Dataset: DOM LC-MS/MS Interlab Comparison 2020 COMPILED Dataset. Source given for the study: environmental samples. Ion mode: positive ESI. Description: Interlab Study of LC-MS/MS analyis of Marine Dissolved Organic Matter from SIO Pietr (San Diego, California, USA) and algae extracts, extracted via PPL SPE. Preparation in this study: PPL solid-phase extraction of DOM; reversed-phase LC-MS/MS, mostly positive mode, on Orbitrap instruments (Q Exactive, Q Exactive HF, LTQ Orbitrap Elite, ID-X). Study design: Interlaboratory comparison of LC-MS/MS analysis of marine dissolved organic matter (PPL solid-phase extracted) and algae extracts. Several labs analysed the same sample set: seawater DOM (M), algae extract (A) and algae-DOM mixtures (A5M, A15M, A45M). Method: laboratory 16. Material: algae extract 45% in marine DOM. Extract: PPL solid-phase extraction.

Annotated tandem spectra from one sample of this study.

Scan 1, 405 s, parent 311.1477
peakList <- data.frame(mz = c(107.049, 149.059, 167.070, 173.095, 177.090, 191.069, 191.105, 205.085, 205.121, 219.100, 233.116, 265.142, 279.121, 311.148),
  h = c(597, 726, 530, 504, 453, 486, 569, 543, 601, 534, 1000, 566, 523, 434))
Composition C16H23O6+; not identified further. (p = 1.00).
Peak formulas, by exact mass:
107.049 C7H7O+
149.059 C9H9O2+
167.070 C9H11O3+
173.095 C12H13O+
177.090 C11H13O2+
191.069 C11H11O3+
191.105 C12H15O2+
205.085 C12H13O3+
205.121 C13H17O2+
233.116 C14H17O3+
265.142 C15H21O4+
279.121 C15H19O5+
311.148 C16H23O6+ precursor

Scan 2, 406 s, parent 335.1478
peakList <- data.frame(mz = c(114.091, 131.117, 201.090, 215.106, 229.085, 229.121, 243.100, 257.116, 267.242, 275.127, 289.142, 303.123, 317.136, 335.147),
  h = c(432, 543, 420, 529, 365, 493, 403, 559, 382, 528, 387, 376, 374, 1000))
Composition C18H23O6+; not identified further. (p = 1.00).
Peak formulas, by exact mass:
201.090 C13H13O2+
215.106 C14H15O2+
229.085 C14H13O3+
229.121 C15H17O2+
243.100 C15H15O3+
257.116 C16H17O3+
275.127 C16H19O4+
289.142 C17H21O4+
303.123 C17H19O5+
317.136 C18H21O5+
335.147 C18H23O6+ precursor

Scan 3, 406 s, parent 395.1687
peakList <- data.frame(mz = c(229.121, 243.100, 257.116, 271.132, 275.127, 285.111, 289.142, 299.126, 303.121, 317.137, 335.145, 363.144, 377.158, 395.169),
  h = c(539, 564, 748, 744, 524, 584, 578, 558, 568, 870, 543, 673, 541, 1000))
C20H27O8+; most likely C20H26O8 as [M+H]+. No structure assigned. (p = 0.96).
Peak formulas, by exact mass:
229.121 C15H17O2+
257.116 C16H17O3+
271.132 C17H19O3+
275.127 C16H19O4+
285.111 C17H17O4+
289.142 C17H21O4+
299.126 C18H19O4+
303.121 C17H19O5+
317.137 C18H21O5+
363.144 C19H23O7+
377.158 C20H25O7+
395.169 C20H27O8+ precursor
